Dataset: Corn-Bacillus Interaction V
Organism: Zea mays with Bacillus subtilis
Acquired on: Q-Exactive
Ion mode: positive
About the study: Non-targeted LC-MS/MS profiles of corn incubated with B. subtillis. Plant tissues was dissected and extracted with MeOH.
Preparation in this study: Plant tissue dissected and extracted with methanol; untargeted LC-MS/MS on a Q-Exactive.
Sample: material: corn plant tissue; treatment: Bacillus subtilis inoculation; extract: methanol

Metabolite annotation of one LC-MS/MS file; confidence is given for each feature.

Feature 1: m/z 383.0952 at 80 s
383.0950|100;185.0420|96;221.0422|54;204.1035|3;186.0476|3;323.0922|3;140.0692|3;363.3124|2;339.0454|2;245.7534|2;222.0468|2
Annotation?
C15H20NaO10+; most likely C15H20O10 as [M+Na]+. No structure assigned.
Structure candidates for C15H20O10 [M+Na]+, most likely first: Benzoic acid + 1O, 2MeO, O-Hex, COc1cc(C(=O)OC2OC(CO)C(O)C(O)C2O)cc(OC)c1O: 7%; Glucosyringic acid, COc1cc(C(=O)O)cc(OC)c1OC1OC(CO)C(O)C(O)C1O: 6%; none of these: 87%
Assigned peaks: 185.0420 C6H10NaO5+; 221.0422 C9H10NaO5+; 383.0950 C15H20NaO10+ (precursor)

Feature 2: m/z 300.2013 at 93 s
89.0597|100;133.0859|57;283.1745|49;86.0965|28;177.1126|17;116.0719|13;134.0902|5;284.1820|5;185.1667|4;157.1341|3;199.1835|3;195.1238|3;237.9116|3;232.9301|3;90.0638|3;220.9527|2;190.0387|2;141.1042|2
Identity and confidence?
Composition C12H30NO7+; not identified further.
Assigned peaks: 89.0597 C4H9O2+; 133.0859 C6H13O3+; 283.1745 C12H27O7+ (NH3 lost)

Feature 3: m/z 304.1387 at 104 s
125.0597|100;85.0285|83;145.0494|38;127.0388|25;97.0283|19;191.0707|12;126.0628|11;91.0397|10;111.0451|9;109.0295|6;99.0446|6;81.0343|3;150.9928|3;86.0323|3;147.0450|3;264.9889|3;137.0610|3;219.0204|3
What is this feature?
C13H22NO7+; most likely C13H18O7 as [M+NH4]+. No structure assigned.
Structure candidates for C13H18O7 [M+NH4]+, most likely first: Guaiacol-beta-glucoside, COc1ccccc1OC1OC(CO)C(O)C(O)C1O: 31%; Methylarbutin, COc1ccc(OC2OC(CO)C(O)C(O)C2O)cc1: 14%; 2-methoxy-6-(2-methoxyphenoxy)oxane-3,4,5-triol, COc1ccccc1OC1OC(OC)C(O)C(O)C1O: 3%; none of these: 52%
Assigned peaks: 85.0285 C4H5O2+; 91.0397 C3H7O3+; 97.0283 C5H5O2+; 99.0446 C5H7O2+; 125.0597 C7H9O2+; 127.0388 C6H7O3+; 145.0494 C6H9O4+; 191.0707 C11H11O3+

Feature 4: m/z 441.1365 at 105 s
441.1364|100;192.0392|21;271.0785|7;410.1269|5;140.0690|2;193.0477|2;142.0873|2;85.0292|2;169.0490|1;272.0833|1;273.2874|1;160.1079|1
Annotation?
C18H26NaO11+; most likely C18H26O11 as [M+Na]+. No structure assigned.
Assigned peaks: 85.0292 C4H5O2+; 169.0490 C8H9O4+; 192.0392 C8H9NaO4+•; 193.0477 C8H10NaO4+; 271.0785 C10H16NaO7+; 441.1364 C18H26NaO11+ (precursor)

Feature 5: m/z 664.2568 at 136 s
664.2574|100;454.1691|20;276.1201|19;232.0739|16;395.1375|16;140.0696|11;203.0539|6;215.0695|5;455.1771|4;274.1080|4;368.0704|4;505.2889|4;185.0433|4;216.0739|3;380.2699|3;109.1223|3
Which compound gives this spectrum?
Composition C30H43NNaO14+; not identified further. This ion alone may not settle the call.
Assigned peaks: 140.0696 C7H10NO2+; 215.0695 C13H11O3+; 232.0739 C14H11NNaO+; 274.1080 C15H16NO4+; 276.1201 C13H19NNaO4+; 368.0704 C14H17NaO10+•; 455.1771 C18H31O13+; 664.2574 C30H43NNaO14+ (precursor)

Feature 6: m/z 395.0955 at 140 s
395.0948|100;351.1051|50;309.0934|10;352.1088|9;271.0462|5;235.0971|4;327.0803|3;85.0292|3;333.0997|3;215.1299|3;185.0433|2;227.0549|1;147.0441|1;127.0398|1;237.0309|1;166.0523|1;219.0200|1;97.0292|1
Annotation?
C16H20NaO10+; most likely C16H20O10 as [M+Na]+. No structure assigned.
Structure candidates for C16H20O10 [M+Na]+, most likely first: COc1ccc(OC2OC(COC(=O)CC(=O)O)C(O)C(O)C2O)cc1 (in silico): 16%; none of these: 84%
Assigned peaks: 85.0292 C4H5O2+; 235.0971 C13H15O4+; 309.0934 C13H18NaO7+ (C3H2O3 lost); 351.1051 C15H20NaO8+ (CO2 lost); 395.0948 C16H20NaO10+ (precursor)

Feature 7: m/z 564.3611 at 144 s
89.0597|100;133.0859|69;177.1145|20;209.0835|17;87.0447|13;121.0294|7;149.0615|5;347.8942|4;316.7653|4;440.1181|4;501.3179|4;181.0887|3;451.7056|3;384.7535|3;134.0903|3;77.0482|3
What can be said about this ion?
Composition C24H54NO13+; not identified further.
Assigned peaks: 87.0447 C4H7O2+; 89.0597 C4H9O2+; 121.0294 C7H5O2+; 133.0859 C6H13O3+; 177.1145 C11H15NO+•; 209.0835 C14H11NO+•

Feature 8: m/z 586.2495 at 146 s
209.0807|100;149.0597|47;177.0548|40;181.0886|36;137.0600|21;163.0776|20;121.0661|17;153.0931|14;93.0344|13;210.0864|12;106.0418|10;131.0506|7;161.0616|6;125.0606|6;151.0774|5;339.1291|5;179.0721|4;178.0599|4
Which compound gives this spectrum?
Composition C27H40NO13+; not identified further.
Assigned peaks: 93.0344 C6H5O+; 125.0606 C7H9O2+; 137.0600 C8H9O2+; 149.0597 C9H9O2+; 177.0548 C10H9O3+; 181.0886 C13H11N+•; 209.0807 C11H13O4+; 339.1291 C13H23O10+

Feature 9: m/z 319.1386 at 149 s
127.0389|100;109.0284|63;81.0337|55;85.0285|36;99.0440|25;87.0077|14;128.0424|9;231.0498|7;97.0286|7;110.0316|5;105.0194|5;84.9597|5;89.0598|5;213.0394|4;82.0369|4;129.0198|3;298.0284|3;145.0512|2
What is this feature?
Composition C14H23O8+; not identified further.
Assigned peaks: 81.0337 C5H5O+; 85.0285 C4H5O2+; 87.0077 C3H3O3+; 89.0598 C4H9O2+; 97.0286 C5H5O2+; 99.0440 C5H7O2+; 109.0284 C6H5O2+; 127.0389 C6H7O3+; 231.0498 C9H11O7+ (C5H12O lost)

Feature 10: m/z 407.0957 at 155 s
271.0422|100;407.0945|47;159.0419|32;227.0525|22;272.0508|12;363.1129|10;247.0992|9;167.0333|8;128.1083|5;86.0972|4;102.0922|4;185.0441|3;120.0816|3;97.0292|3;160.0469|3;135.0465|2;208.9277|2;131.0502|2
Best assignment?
C17H20NaO10+; most likely C17H20O10 as [M+Na]+. No structure assigned.
Assigned peaks: 159.0419 C8H8NaO2+; 167.0333 C8H7O4+; 227.0525 C8H12NaO6+; 271.0422 C9H12NaO8+; 407.0945 C17H20NaO10+ (precursor)

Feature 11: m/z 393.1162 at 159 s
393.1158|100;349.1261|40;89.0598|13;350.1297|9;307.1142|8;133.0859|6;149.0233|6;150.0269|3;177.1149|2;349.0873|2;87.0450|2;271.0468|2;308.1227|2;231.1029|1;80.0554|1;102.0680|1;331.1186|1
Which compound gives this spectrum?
C17H22NaO9+; most likely C17H22O9 as [M+Na]+. No structure assigned.
Structure candidates for C17H22O9 [M+Na]+, most likely first: O=C(O)CC(=O)OCC1OC(OCCc2ccccc2)C(O)C(O)C1O (in silico): 19%; none of these: 81%
Assigned peaks: 87.0450 C4H7O2+; 89.0598 C4H9O2+; 133.0859 C6H13O3+; 149.0233 C8H5O3+; 307.1142 C14H20NaO6+ (C3H2O3 lost); 349.1261 C16H22NaO7+ (CO2 lost); 393.1158 C17H22NaO9+ (precursor)

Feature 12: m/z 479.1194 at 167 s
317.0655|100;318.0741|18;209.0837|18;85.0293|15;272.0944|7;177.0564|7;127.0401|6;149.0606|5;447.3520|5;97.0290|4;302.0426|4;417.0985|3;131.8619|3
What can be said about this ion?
Composition C22H23O12+; not identified further. Class: Flavonoids.
Assigned peaks: 85.0293 C4H5O2+; 97.0290 C5H5O2+; 149.0606 C9H9O2+; 317.0655 C16H13O7+; 318.0741 C16H14O7+•

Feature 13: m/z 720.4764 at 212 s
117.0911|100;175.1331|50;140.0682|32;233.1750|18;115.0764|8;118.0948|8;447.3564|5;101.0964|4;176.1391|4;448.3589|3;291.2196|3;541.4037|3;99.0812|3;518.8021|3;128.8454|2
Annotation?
No confident match or formula.

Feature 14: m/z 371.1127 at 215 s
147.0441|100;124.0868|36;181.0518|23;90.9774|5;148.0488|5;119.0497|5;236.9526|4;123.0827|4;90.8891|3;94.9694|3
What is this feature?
Unassigned.

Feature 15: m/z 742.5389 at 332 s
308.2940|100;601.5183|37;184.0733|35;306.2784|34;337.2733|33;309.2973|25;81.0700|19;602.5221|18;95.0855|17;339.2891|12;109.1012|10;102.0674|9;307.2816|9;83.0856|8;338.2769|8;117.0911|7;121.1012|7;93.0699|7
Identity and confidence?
Composition C41H77NO8P+; not identified further.
Assigned peaks: 81.0700 C6H9+; 83.0856 C6H11+; 93.0699 C7H9+; 95.0855 C7H11+; 109.1012 C8H13+; 117.0911 C6H13O2+; 121.1012 C9H13+; 184.0733 C5H15NO4P+; 306.2784 C20H36NO+; 308.2940 C20H38NO+; 337.2733 C21H37O3+; 339.2891 C21H39O3+; 601.5183 C39H69O4+

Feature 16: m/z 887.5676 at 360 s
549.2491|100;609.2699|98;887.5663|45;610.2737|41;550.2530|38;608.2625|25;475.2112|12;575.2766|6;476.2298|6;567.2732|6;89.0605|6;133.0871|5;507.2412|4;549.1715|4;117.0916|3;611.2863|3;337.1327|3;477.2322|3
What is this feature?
C55H75N4O6+; most likely C55H74N4O6 as [M+H]+. No structure assigned. Class: Tetrapyrroles and derivatives.
Structure candidates for C55H74N4O6 [M+H]+, most likely first: Bacteriochlorophyll B, CC=C1c2cc3[nH]c4c(c3C)C(=O)C(C(=O)OC)c4c3nc(cc4[nH]c(cc(n2)C1C)c(C(C)=O)c4C)C(C)C3CCC(=O)OCC=C(C)CCCC(C)CCCC(C)CCCC(C)C: 19%; C=Cc1c2[nH]c(c1C)C=C1NC(=C3c4[nH]c(c(C)c4C(=O)C3C(=O)OC)C=c3[nH]c(c(C=O)c3CC)=C2)C(CCC(=O)OCC=C(C)CCCC(C)CCCC(C)CCCC(C)C)C1C: 6%; C=CC1=C(C)C2=NC1=CC1=NC(=CC3=C(C)C4=C(O)C(C(=O)OC)C(=C5NC(=C2)C(C)C5CCC(=O)OCC=C(C)CCCC(C)CCCC(C)CCCC(C)C)C4=N3)C(CC)=C1OC: 4%; none of these: 71%
Assigned peaks: 549.2491 C33H33N4O4+; 567.2732 C36H39O6+; 575.2766 C38H39O5+; 608.2625 C35H36N4O6+•; 609.2699 C35H37N4O6+; 887.5663 C55H75N4O6+ (precursor)

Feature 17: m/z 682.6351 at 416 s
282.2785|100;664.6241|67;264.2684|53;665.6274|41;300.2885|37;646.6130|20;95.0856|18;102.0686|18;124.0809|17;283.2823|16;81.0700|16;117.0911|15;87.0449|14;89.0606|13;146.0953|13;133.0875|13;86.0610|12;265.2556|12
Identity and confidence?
Lipid Cer 42:1;O4 (C42H83NO5, [M+H]+); chains and positions are not fixed.
Assigned peaks: 81.0700 C6H9+; 86.0610 C4H8NO+; 87.0449 C4H7O2+; 95.0856 C7H11+; 117.0911 C6H13O2+; 264.2684 C18H34N+; 282.2785 C18H36NO+; 300.2885 C18H38NO2+; 646.6130 C42H80NO3+ (2 H2O lost); 664.6241 C42H82NO4+ (H2O lost)

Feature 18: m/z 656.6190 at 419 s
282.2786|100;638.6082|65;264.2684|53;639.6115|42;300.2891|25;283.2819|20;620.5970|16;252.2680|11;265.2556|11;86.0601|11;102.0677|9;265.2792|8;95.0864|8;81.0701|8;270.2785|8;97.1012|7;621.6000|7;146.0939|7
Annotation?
C40H82NO5+; most likely C40H81NO5 as [M+H]+. No structure assigned.
Assigned peaks: 81.0701 C6H9+; 86.0601 C4H8NO+; 95.0864 C7H11+; 97.1012 C7H13+; 252.2680 C17H34N+; 264.2684 C18H34N+; 270.2785 C17H36NO+; 282.2786 C18H36NO+; 300.2891 C18H38NO2+; 620.5970 C40H78NO3+ (2 H2O lost); 638.6082 C40H80NO4+ (H2O lost)
